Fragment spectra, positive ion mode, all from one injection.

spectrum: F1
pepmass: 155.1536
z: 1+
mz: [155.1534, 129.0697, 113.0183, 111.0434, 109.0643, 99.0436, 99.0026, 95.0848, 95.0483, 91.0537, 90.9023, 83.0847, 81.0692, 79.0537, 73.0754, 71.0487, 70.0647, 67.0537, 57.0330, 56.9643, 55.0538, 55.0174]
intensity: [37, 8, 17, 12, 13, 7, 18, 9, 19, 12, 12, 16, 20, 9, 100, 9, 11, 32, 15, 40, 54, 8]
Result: Composition C9H19N2+; not identified further. Retention time: 6.7 min.
Peak formulas, by exact mass: 55.0538 C4H7+ | 67.0537 C5H7+ | 70.0647 C4H8N+ | 73.0754 C3H9N2+ | 79.0537 C6H7+ | 81.0692 C6H9+ | 83.0847 C6H11+ | 95.0848 C7H11+ | 155.1534 C9H19N2+ precursor

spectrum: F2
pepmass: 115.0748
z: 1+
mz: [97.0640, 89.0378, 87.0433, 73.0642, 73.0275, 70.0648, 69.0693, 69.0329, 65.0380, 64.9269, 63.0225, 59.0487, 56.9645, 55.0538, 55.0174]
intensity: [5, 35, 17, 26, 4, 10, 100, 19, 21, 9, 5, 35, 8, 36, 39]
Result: C6H11O2+; most likely C6H10O2 as [M+H]+. No structure assigned. Retention time: 7.3 min.
Ranked candidates for C6H10O2 [M+H]+: 5-Hexanolide, CC1CCCC(=O)O1, p=4% | 5-hexenoic acid, C=CCCCC(=O)O, p=4% | Cyclopentanecarboxylic acid, O=C(O)C1CCCC1, p=4% | none of these, p=88%
Peak formulas, by exact mass: 55.0174 C3H3O+ | 55.0538 C4H7+ | 59.0487 C3H7O+ | 63.0225 C5H3+ | 65.0380 C5H5+ | 69.0329 C4H5O+ | 69.0693 C5H9+ | 73.0642 C4H9O+ | 87.0433 C4H7O2+ | 97.0640 C6H9O+

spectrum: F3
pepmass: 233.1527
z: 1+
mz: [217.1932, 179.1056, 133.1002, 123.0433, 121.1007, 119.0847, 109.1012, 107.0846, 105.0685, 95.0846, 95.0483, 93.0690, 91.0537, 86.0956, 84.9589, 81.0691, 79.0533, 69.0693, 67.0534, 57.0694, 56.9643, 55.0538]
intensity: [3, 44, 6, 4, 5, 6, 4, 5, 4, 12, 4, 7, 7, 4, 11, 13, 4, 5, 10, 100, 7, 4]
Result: Composition C15H21O2+; not identified further. Retention time: 9.8 min.
Peak formulas, by exact mass: 57.0694 C4H9+ | 67.0534 C5H7+ | 69.0693 C5H9+ | 79.0533 C6H7+ | 81.0691 C6H9+ | 91.0537 C7H7+ | 93.0690 C7H9+ | 95.0846 C7H11+ | 107.0846 C8H11+ | 119.0847 C9H11+ | 121.1007 C9H13+ | 123.0433 C7H7O2+ | 133.1002 C10H13+ | 179.1056 C11H15O2+

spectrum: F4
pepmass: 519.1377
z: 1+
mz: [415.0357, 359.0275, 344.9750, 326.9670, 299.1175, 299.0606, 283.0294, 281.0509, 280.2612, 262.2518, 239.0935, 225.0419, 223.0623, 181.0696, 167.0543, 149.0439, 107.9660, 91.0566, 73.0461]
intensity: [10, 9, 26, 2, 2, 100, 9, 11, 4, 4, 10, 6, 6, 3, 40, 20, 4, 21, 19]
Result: No annotation. Retention time: 10.6 min.

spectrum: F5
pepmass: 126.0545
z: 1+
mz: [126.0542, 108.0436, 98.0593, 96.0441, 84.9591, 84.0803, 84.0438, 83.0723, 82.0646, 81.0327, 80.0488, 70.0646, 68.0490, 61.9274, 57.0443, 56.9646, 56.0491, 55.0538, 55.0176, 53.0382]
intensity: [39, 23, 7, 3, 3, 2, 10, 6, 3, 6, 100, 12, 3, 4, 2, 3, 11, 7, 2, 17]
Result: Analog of Phloroglucinol (Oc1cc(O)cc(O)c1); mass difference -0.9840, +HN -O. That gives C6H7NO2 ([M+H]+). Likely change: O replaced by NH (such as acid to amide). The formula is firmer than the structure. Retention time: 11.1 min.
Peak formulas, by exact mass: 53.0382 C4H5+ | 56.0491 C3H6N+ | 70.0646 C4H8N+ | 80.0488 C5H6N+ | 81.0327 C5H5O+ | 98.0593 C5H8NO+ | 108.0436 C6H6NO+ | 126.0542 C6H8NO2+ precursor

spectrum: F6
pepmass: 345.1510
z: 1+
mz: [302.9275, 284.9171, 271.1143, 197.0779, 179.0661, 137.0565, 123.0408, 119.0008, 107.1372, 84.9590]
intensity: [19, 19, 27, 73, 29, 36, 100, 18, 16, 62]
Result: Not annotated. Retention time: 11.3 min.

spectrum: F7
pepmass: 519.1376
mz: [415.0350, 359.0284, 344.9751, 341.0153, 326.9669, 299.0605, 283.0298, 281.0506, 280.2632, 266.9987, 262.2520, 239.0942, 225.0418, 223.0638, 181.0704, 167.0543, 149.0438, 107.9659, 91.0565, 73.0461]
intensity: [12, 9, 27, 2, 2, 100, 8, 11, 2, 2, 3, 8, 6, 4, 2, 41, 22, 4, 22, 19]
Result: No confident match or formula. Retention time: 11.3 min.

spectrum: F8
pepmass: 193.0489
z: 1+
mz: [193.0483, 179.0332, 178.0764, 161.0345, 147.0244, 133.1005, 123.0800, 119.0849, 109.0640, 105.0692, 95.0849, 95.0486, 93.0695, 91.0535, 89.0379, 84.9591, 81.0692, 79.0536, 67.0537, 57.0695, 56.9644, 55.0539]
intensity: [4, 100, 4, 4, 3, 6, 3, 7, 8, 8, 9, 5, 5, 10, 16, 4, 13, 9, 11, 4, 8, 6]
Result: Composition C10H9O4+; not identified further. Retention time: 11.4 min.
Peak formulas, by exact mass: 79.0536 C6H7+ | 89.0379 C7H5+ | 91.0535 C7H7+ | 93.0695 C7H9+ | 95.0486 C6H7O+ | 105.0692 C8H9+ | 109.0640 C7H9O+ | 179.0332 C9H7O4+ | 193.0483 C10H9O4+ precursor

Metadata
Mass spectrometer: Orbitrap Fusion Lumos
This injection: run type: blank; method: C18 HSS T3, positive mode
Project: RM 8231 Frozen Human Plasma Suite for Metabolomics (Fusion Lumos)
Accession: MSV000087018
